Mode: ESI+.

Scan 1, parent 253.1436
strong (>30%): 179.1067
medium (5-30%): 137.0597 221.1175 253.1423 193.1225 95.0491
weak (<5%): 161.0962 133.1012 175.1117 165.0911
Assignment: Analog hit: Methyl jasmonate | CCC=CCC1C(=O)CCC1CC(=O)OC | [M+H-H2O]+ | delta +46.0055 | +CH2O2. Ion formula C14H21O4+. The scaffold is a hypothesis. Elutes at 9.6 min.
Fragment ions: m/z 137.0597 C8H9O2+; m/z 165.0911 C10H13O2+ (loss of C4H8O2); m/z 175.1117 C12H15O+ (loss of C2H6O3); m/z 179.1067 C11H15O2+ (loss of C3H6O2); m/z 193.1225 C12H17O2+ (loss of C2H4O2); m/z 221.1175 C13H17O3+ (loss of CH4O); m/z 253.1423 C14H21O4+ (precursor)

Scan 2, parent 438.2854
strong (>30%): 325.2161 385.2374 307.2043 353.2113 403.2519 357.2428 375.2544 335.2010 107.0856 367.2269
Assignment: Likely formula C24H36O6 ([M+NH4]+, ion C24H40NO6+). Elutes at 9.6 min.
Fragment ions: m/z 107.0856 C8H11+; m/z 325.2161 C22H29O2+; m/z 335.2010 C23H27O2+; m/z 353.2113 C23H29O3+ (loss of CH11NO3); m/z 357.2428 C23H33O3+ (loss of CH7NO3); m/z 367.2269 C24H31O3+ (loss of H9NO3); m/z 375.2544 C23H35O4+ (loss of CH5NO2); m/z 385.2374 C24H33O4+ (loss of 2 H2O + NH3)

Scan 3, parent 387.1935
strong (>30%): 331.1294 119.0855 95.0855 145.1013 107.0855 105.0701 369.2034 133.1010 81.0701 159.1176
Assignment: Composition C21H32KO4+; not identified further. Another ion of the same compound would help confirm this. Elutes at 9.6 min.
Fragment ions: m/z 81.0701 C6H9+; m/z 95.0855 C7H11+; m/z 105.0701 C8H9+; m/z 107.0855 C8H11+; m/z 119.0855 C9H11+; m/z 159.1176 C12H15+; m/z 331.1294 C17H24KO4+ (loss of C4H8)

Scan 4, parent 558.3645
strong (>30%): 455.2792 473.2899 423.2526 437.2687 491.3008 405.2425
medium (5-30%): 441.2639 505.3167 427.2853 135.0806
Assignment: Likely formula C29H48O9 ([M+NH4]+, ion C29H52NO9+). Elutes at 9.6 min.
Fragment ions: m/z 427.2853 C27H39O4+; m/z 441.2639 C27H37O5+; m/z 455.2792 C28H39O5+; m/z 473.2899 C28H41O6+ (loss of CH11NO3); m/z 491.3008 C28H43O7+ (loss of CH9NO2); m/z 505.3167 C29H45O7+ (loss of 2 H2O + NH3)

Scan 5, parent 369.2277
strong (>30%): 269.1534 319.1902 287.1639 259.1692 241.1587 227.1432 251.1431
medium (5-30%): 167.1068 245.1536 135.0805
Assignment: Composition C20H33O6+; not identified further. Elutes at 9.6 min.
Fragment ions: m/z 167.1068 C10H15O2+; m/z 241.1587 C17H21O+; m/z 251.1431 C18H19O+; m/z 259.1692 C17H23O2+; m/z 269.1534 C18H21O2+; m/z 287.1639 C18H23O3+ (loss of C2H10O3); m/z 319.1902 C19H27O4+ (loss of CH6O2)

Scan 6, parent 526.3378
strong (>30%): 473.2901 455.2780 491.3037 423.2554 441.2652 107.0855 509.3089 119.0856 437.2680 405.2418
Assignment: Likely formula C28H44O8 ([M+NH4]+, ion C28H48NO8+). Elutes at 9.7 min.
Fragment ions: m/z 107.0855 C8H11+; m/z 119.0856 C9H11+; m/z 437.2680 C28H37O4+ (loss of H11NO4); m/z 441.2652 C27H37O5+ (loss of CH11NO3); m/z 455.2780 C28H39O5+ (loss of H9NO3); m/z 473.2901 C28H41O6+ (loss of 2 H2O + NH3)

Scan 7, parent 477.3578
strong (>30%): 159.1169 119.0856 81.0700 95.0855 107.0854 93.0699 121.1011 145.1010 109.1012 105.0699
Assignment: Composition C29H49O5+; not identified further. Elutes at 9.7 min.
Fragment ions: m/z 81.0700 C6H9+; m/z 93.0699 C7H9+; m/z 95.0855 C7H11+; m/z 105.0699 C8H9+; m/z 107.0854 C8H11+; m/z 109.1012 C8H13+; m/z 119.0856 C9H11+; m/z 121.1011 C9H13+; m/z 159.1169 C12H15+

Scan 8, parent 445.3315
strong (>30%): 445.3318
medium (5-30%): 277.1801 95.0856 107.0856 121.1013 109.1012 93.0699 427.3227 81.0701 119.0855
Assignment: Composition C28H45O4+; not identified further. Elutes at 9.8 min.
Fragment ions: m/z 81.0701 C6H9+; m/z 93.0699 C7H9+; m/z 95.0856 C7H11+; m/z 107.0856 C8H11+; m/z 109.1012 C8H13+; m/z 119.0855 C9H11+; m/z 121.1013 C9H13+; m/z 277.1801 C17H25O3+; m/z 445.3318 C28H45O4+ (precursor)

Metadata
Source given for the study: environmental samples
Instrument: Q Exactive
Study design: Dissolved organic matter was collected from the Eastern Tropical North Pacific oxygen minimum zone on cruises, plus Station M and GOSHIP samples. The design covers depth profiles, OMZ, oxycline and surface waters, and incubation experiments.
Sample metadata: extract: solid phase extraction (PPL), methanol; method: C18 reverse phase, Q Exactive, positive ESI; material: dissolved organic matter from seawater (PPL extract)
Project: Lab ETNP 2017 and 2018
Tags: DOM, marine metabolomes
